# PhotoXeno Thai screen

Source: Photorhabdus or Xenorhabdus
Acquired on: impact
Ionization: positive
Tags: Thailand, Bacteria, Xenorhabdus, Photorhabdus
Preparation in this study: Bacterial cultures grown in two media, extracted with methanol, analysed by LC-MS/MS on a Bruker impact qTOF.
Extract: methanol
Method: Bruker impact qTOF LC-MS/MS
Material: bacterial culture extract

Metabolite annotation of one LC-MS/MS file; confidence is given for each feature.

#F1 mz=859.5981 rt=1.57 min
158.965;109 175.033;30 181.025;85(C10H6NaO2+) 226.951;290 227.953;33 236.033;91 272.052;31 304.035;37 311.006;33 316.997;160 328.995;37 362.925;89 372.003;42 430.915;67 441.297;999 442.300;351 442.358;36 443.307;55(C26H44NaO4+) 452.974;36 566.881;42
Interpretation: Composition C52H84NaO8+; not identified further. Class: Benzene and substituted derivatives.

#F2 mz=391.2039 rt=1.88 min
98.096;43(C6H12N+) 116.070;228(C5H10NO2+) 128.106;52(C7H14NO+) 164.106;108(C10H14NO+) 168.100;39 194.118;40(C11H16NO2+) 212.128;156(C11H18NO3+) 216.122;39 229.155;94(C11H21N2O3+) 230.139;999(C11H20NO4+) 231.143;104 242.101;52(C11H16NO5+) 248.149;103(C11H22NO5+) 307.165;326(C16H23N2O4+ (loss of CH8O4)) 308.169;60 309.180;70(C16H25N2O4+ (loss of CH6O4)) 337.178;38 355.187;325(C17H27N2O6+ (loss of 2 H2O)) 356.190;60 373.197;145(C17H29N2O7+ (loss of H2O)) 391.208;53(precursor)
Interpretation: Likely formula C17H30N2O8 ([M+H]+, ion C17H31N2O8+). Class: Carboxylic acids and derivatives.
Chance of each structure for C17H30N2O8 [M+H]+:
- CC(C)CC(NCC(=O)C(O)C(O)C(O)CO)C(=O)N1CCCC1C(=O)O (in silico), p=0.17
- CCC(C)C(NCC(=O)C(O)C(O)C(O)CO)C(=O)N1CCCC1C(=O)O (in silico), p=0.03
- none of these, p=0.80

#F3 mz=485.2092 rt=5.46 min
97.028;128(C5H5O2+) 123.007;85 130.051;45(C5H8NO3+) 133.064;86(C9H9O+) 136.062;47 140.034;82(C6H6NO3+) 149.059;90(C9H9O2+) 157.066;83 158.045;117(C6H8NO4+) 159.044;274(C10H7O2+) 172.060;127(C7H10NO4+) 173.060;47(C11H9O2+) 174.074;48(C7H12NO4+) 176.056;84(C6H10NO5+) 177.055;66(C10H9O3+) 197.095;60(C14H13O+) 208.096;78(C11H14NO3+) 215.107;733(C14H15O2+) 216.109;136 217.082;266 232.133;542(C14H18NO2+) 233.118;313(C14H17O3+) 250.144;446(C14H20NO3+) 251.147;74 268.153;92(C14H22NO4+) 276.121;51(C15H18NO4+) 371.160;66 372.144;111(C20H22NO6+) 390.155;225(C20H24NO7+ (loss of C2H9NO3)) 391.159;44 407.183;214(C20H27N2O7+ (loss of C2H6O3)) 431.185;59(C20H31O10+ (loss of C2H2N2)) 449.191;999(C22H29N2O8+ (loss of 2 H2O)) 450.196;213 451.199;62 467.202;142(C22H31N2O9+ (loss of H2O))
Interpretation: Likely formula C22H32N2O10 ([M+H]+, ion C22H33N2O10+). Class: Carboxylic acids and derivatives.
Chance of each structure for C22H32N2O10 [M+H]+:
- CC(=O)NC(CC(=O)O)C(O)C(O)C(=O)NC(CC(C)C)C(O)Cc1cccc(O)c1C(=O)O (in silico), p=0.18
- none of these, p=0.82

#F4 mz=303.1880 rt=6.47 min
95.084;79(C7H11+) 97.064;186(C6H9O+) 98.023;50(C4H4NO2+) 99.006;78(C4H3O3+) 107.085;139(C8H11+) 109.100;64(C8H13+) 111.080;49(C7H11O+) 111.116;77(C8H15+) 116.033;282(C4H6NO3+) 133.060;999(C4H9N2O3+) 134.063;44 135.116;346(C10H15+) 136.120;39 153.127;243(C10H17O+) 170.154;84(C10H20NO+) 268.154;90(C14H22NO4+ (loss of H2O + NH3))
Interpretation: Likely formula C14H26N2O5 ([M+H]+, ion C14H27N2O5+). Class: Carboxylic acids and derivatives.

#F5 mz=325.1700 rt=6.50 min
95.083;49 97.101;35 97.991;102 98.984;36 102.053;36 109.036;77(C3H6N2NaO+) 109.993;42 115.052;44 125.032;31 127.017;52 130.064;34 135.052;32 138.015;71(C4H5NNaO3+) 149.080;35 152.946;51 153.067;42 155.042;999(C4H8N2NaO3+) 155.085;319(C12H11+) 156.047;48 169.028;102 171.007;57 180.025;51(C6H7NNaO4+) 183.081;154(C13H11O+) 195.006;35 195.111;32 211.132;40(C12H19O3+) 236.163;156 240.157;30 303.061;32 308.147;260(C14H23NNaO5+ (loss of NH3)) 309.150;65 325.174;777(precursor)
Interpretation: Likely formula C14H26N2O5 ([M+Na]+, ion C14H26N2NaO5+).
Chance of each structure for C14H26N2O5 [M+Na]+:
- 3-hydroxydecanoyl asparagine, CCCCCCCC(O)CC(=O)NC(CC(N)=O)C(=O)O (in silico), p=0.15
- none of these, p=0.85

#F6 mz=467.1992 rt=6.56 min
97.027;87(C5H5O2+) 123.007;75 130.049;36 133.064;52(C9H9O+) 140.034;83(C6H6NO3+) 149.059;75(C9H9O2+) 158.045;79(C6H8NO4+) 159.044;272(C10H7O2+) 172.060;60(C7H10NO4+) 173.061;30 176.056;39 176.070;44(C10H10NO2+) 177.055;42(C10H9O3+) 197.096;53(C14H13O+) 208.097;38 215.107;683(C14H15O2+) 216.110;94 217.082;119 232.133;506(C14H18NO2+) 233.118;216(C14H17O3+) 250.144;405(C14H20NO3+) 251.147;54 276.123;35 371.160;32 372.144;123(C20H22NO6+ (loss of C2H9NO3)) 390.155;184(C20H24NO7+ (loss of C2H7NO2)) 391.158;36 407.181;129(C20H27N2O7+ (loss of C2H4O2)) 431.181;59(C22H27N2O7+ (loss of 2 H2O)) 449.192;999(C22H29N2O8+ (loss of H2O)) 450.195;225 451.197;36
Interpretation: Likely formula C22H30N2O9 ([M+H]+, ion C22H31N2O9+).

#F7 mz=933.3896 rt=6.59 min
215.107;39 250.144;67(C14H20NO3+) 390.155;46 407.181;33 449.192;999 450.195;245 451.197;37 467.202;304 468.206;74
Interpretation: Composition C44H61N4O18+; not identified further.

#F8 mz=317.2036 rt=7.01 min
95.084;72(C7H11+) 97.064;132(C6H9O+) 97.100;93 98.022;61(C4H4NO2+) 99.006;79(C4H3O3+) 107.085;138(C8H11+) 109.100;64 111.080;88(C7H11O+) 116.033;300(C4H6NO3+) 121.100;67(C9H13+) 123.117;31(C9H15+) 125.132;33 133.060;999(C4H9N2O3+) 134.063;47 149.132;362(C11H17+) 150.136;44 155.085;59 167.143;142(C11H19O+) 184.170;66(C11H22NO+) 282.170;71(C15H24NO4+ (loss of H2O + NH3))
Interpretation: Level 3: related to FA 11:1 amide of asparagine, with +H2O (+18.0106 Da). Ion formula C15H29N2O5+. Treat the relationship as a lead only.

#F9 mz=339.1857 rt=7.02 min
97.099;31 107.084;34 109.036;68(C3H6N2NaO+) 109.988;34 112.086;43 115.086;43(C5H11N2O+) 116.069;63(C5H10NO2+) 126.102;32 127.018;46 130.097;52 138.016;75 155.042;974(C4H8N2NaO3+) 158.091;61(C9H13NNa+) 169.028;79 175.119;76(C9H16N2Na+) 180.027;65 225.146;117 250.176;117 282.206;45 322.162;420(C15H25NNaO5+ (loss of NH3)) 323.166;90 339.190;999(precursor)
Interpretation: Likely formula C15H28N2O5 ([M+Na]+, ion C15H28N2NaO5+).
Chance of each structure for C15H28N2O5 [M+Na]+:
- 3-hydroxyundecanoyl asparagine, CCCCCCCCC(O)CC(=O)NC(CC(N)=O)C(=O)O (in silico), p=0.13
- none of these, p=0.87

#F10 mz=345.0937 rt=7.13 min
131.049;114(C9H7O+) 134.955;93 143.085;81(C11H11+) 146.061;71 154.095;86 157.068;71 162.983;74 197.060;72(C13H9O2+) 223.040;87 237.051;97(C15H9O3+) 241.050;103(C14H9O4+) 244.043;71 255.030;86 255.063;112(C15H11O4+ (loss of C3H6O3)) 256.072;90 256.215;89 266.057;90 269.045;167(C15H9O5+ (loss of C3H8O2)) 270.049;91 283.061;211(C16H11O5+ (loss of C2H6O2)) 284.067;127 285.040;97(C15H9O6+ (loss of C3H8O)) 286.047;115 287.054;161(C15H11O6+ (loss of C3H6O)) 299.058;103 301.070;199(C16H13O6+ (loss of C2H4O)) 302.073;106 311.057;84 312.063;271 313.036;103 313.068;229(C17H13O6+ (loss of CH4O)) 315.050;999(C16H11O7+ (loss of C2H6)) 316.052;201 330.073;506 331.077;117 345.097;941(precursor)
Interpretation: Likely formula C18H16O7 ([M+H]+, ion C18H17O7+).

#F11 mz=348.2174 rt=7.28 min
95.084;448(C7H11+) 97.064;114(C6H9O+) 97.100;313(C7H13+) 102.054;379(C4H8NO2+) 105.069;92(C8H9+) 107.084;95(C8H11+) 109.100;204(C8H13+) 111.079;102(C7H11O+) 111.116;151(C8H15+) 119.016;153(C4H7O2S+) 119.085;115(C9H11+) 121.100;107(C9H13+) 129.069;93(C10H9+) 133.101;68(C10H13+) 134.956;56 135.117;81(C10H15+) 155.042;63 157.064;121(C11H9O+) 175.148;262(C13H19+) 177.164;105(C13H21+) 193.159;91(C13H21O+) 195.174;73(C13H23O+) 213.167;67(C13H25S+) 229.162;72(C13H25OS+) 241.162;522(C14H25OS+) 259.172;999(C14H27O2S+ (loss of C3H7NO2)) 260.175;141 284.204;643(C16H30NOS+ (loss of CH2O2 + H2O)) 285.188;209(C16H29O2S+ (loss of CH5NO2)) 285.207;133 302.214;336(C16H32NO2S+ (loss of CH2O2)) 303.218;60 330.209;775(C17H32NO3S+ (loss of H2O)) 331.194;239(C17H31O4S+ (loss of NH3)) 332.204;58 348.219;255(precursor)
Interpretation: Likely formula C17H33NO4S ([M+H]+, ion C17H34NO4S+). Class: Carboxylic acids and derivatives.
Chance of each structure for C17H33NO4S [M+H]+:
- NC(CCSCCCCCCCCCCCCC(=O)O)C(=O)O (in silico), p=0.20
- none of these, p=0.80

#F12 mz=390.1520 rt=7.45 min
103.054;35 123.007;972 124.010;62 131.049;63(C9H7O+) 133.064;74(C9H9O+) 140.034;198(C6H6NO3+) 145.065;35 149.059;79(C9H9O2+) 157.065;33 159.044;625(C10H7O2+) 160.048;64 173.060;83(C11H9O2+) 173.096;35 176.071;58(C10H10NO2+) 177.054;67(C10H9O3+) 180.102;82(C10H14NO2+) 190.087;42(C11H12NO2+) 197.096;87(C14H13O+) 208.097;138(C11H14NO3+) 215.107;999(C14H15O2+) 216.110;146 232.133;546(C14H18NO2+) 233.118;195(C14H17O3+) 234.121;30 250.144;396(C14H20NO3+) 251.147;50 372.144;157(C20H22NO6+ (loss of H2O))
Interpretation: Likely formula C20H23NO7 ([M+H]+, ion C20H24NO7+).
Chance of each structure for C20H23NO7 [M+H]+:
- AI-77-F, CC(C)CC(NC(=O)C(O)C1C=CC(=O)O1)C1Cc2cccc(O)c2C(=O)O1, p=0.24
- CC(C)CC(NC(=O)C=C1C=CC(=O)O1)C(O)Cc1cccc(O)c1C(=O)O (in silico), p=0.03
- none of these, p=0.73

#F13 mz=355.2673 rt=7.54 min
95.059;19(C5H7N2+) 95.084;94(C7H11+) 97.063;78(C6H9O+) 97.076;17 97.100;41(C7H13+) 98.059;14 107.085;65(C8H11+) 112.085;179(C5H10N3+) 113.071;28(C5H9N2O+) 114.102;93(C5H12N3+) 115.086;149(C5H11N2O+) 116.070;383(C5H10NO2+) 117.074;24 121.100;76(C9H13+) 130.097;95(C5H12N3O+) 133.096;20(C5H13N2O2+) 157.105;19 158.092;467(C6H12N3O2+) 159.096;25 163.148;60(C12H19+) 164.152;19 175.119;393(C6H15N4O2+) 176.121;35 198.184;25(C12H24NO+) 252.232;20(C16H30NO+) 295.237;35(C17H31N2O2+ (loss of CH4N2O)) 296.222;182(C17H30NO3+ (loss of CH5N3)) 297.226;46 313.171;21 337.259;17 338.175;51 338.244;119(C18H32N3O3+ (loss of NH3)) 339.245;15 355.270;999(precursor)
Interpretation: Likely formula C18H34N4O3 ([M+H]+, ion C18H35N4O3+). Class: Carboxylic acids and derivatives.

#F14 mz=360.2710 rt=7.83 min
95.085;171(C7H11+) 104.033;557(C3H6NO3+) 105.068;132(C8H9+) 107.084;89(C8H11+) 109.100;99(C8H13+) 113.095;237(C7H13O+) 121.099;100(C9H13+) 123.117;89(C9H15+) 125.061;60 131.049;84(C9H7O+) 131.085;89(C10H11+) 133.100;179(C10H13+) 134.027;350 149.133;52(C11H17+) 159.084;57 186.012;55 242.218;64 258.189;59 260.238;74(C18H30N+) 266.247;175(C17H32NO+ (loss of C2H6O4)) 267.250;85 278.248;782(C18H32NO+ (loss of CH6O4)) 279.253;56 280.262;188(C18H34NO+ (loss of CH4O4)) 284.258;113(C17H34NO2+ (loss of C2H4O3)) 296.258;999(C18H34NO2+ (loss of CH2O2 + H2O)) 297.263;276 304.164;82 314.269;417(C18H36NO3+ (loss of CH2O2)) 315.274;64 324.252;68(C19H34NO3+ (loss of 2 H2O)) 325.258;97 342.262;223(C19H36NO4+ (loss of H2O)) 343.265;81 357.278;78 360.276;200(precursor)
Interpretation: Likely formula C19H37NO5 ([M+H]+, ion C19H38NO5+).
Chance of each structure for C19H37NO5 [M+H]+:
- 2-amino-3-hydroxy-2-(hydroxymethyl)-12-oxooctadecanoic acid, CCCCCCC(=O)CCCCCCCCC(O)C(N)(CO)C(=O)O, p=0.43
- CCCCCCCCCCCC=CCC(O)C(O)C(N)(CO)C(=O)O (in silico), p=0.03
- none of these, p=0.54

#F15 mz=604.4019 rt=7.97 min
102.066;390(C3H8N3O+) 106.064;129(C7H8N+) 124.080;335 133.085;509 135.091;999(C8H11N2+) 136.094;93 144.076;92(C5H10N3O2+) 146.093;182 155.098;74 177.112;198 185.165;333(C10H21N2O+) 199.181;217(C11H23N2O+) 203.154;101(C13H19N2+) 213.160;500(C11H21N2O2+) 214.163;69 227.175;490 248.175;828(C14H22N3O+) 249.179;123 253.227;88(C15H29N2O+) 276.171;854 277.174;130 281.222;125 316.238;69(C19H30N3O+) 326.244;431 344.233;89(C20H30N3O2+) 375.238;151(C20H31N4O3+) 389.254;475(C21H33N4O3+) 390.257;129 439.327;84 443.301;91 460.329;146 488.322;216 502.338;117(C27H44N5O4+) 556.385;71(C31H50N5O4+ (loss of CH4O2)) 573.412;129 601.406;178
Interpretation: Likely formula C32H53N5O6 ([M+H]+, ion C32H54N5O6+).

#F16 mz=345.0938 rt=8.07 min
223.038;34 226.062;44 227.070;49(C14H11O3+) 238.062;33 241.049;88(C14H9O4+) 251.034;81 253.049;33 254.058;144 255.065;232(C15H11O4+ (loss of C3H6O3)) 256.069;30 266.057;34 267.064;33 269.044;172(C15H9O5+ (loss of C3H8O2)) 270.050;34 279.029;35 281.043;70(C16H9O5+ (loss of C2H8O2)) 282.051;59 283.060;399(C16H11O5+ (loss of C2H6O2)) 284.065;116 287.055;52(C15H11O6+ (loss of C3H6O)) 294.052;129 295.059;60 297.039;203(C16H9O6+ (loss of C2H8O)) 301.070;73(C16H13O6+ (loss of C2H4O)) 311.055;184(C17H11O6+ (loss of CH6O)) 312.062;999 313.067;175 315.050;89(C16H11O7+ (loss of C2H6)) 327.086;39 330.073;328 331.077;68 345.096;450(precursor)
Interpretation: Likely formula C18H16O7 ([M+H]+, ion C18H17O7+). Class: Anthracenes.

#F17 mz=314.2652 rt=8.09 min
95.085;868(C7H11+) 104.051;123(C7H6N+) 105.068;177(C8H9+) 107.084;288(C8H11+) 109.063;143(C7H9O+) 113.095;999(C7H13O+) 114.098;174 129.068;163(C10H9+) 133.101;200(C10H13+) 134.956;171 135.115;140(C10H15+) 154.003;134 177.998;134 190.825;351 197.939;123 204.039;123 205.195;168(C15H25+) 208.051;163 254.060;131 256.037;168 266.250;411 267.253;171 268.263;631(C17H34NO+ (loss of CH2O2)) 269.265;223 278.249;913(C18H32NO+ (loss of 2 H2O)) 279.247;257 282.055;137 284.029;148 284.258;665(C17H34NO2+ (loss of CH2O)) 285.036;200 285.262;337 286.046;148 296.259;988(C18H34NO2+ (loss of H2O)) 297.263;699 302.043;277 314.268;494(precursor)
Interpretation: Composition C18H36NO3+; not identified further.

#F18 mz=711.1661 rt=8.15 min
99.079;33 102.066;625 107.068;35 111.071;62 113.059;99(C6H9O2+) 115.074;31 117.090;169(C6H13O2+) 124.080;570 131.069;78(C6H11O3+) 132.078;30 133.085;999(C6H13O3+) 134.089;49 143.109;39 144.077;120 146.093;433 155.098;173 166.089;116 168.107;140 175.097;40(C8H15O4+) 177.112;428(C8H17O4+) 178.116;67 188.103;83 190.120;42 199.098;33 199.130;33 221.139;124 232.130;48 265.164;46 331.124;32 367.080;50 672.139;33 706.799;43 707.006;74 707.205;65
Interpretation: Composition C36H32NaO14+; not identified further.
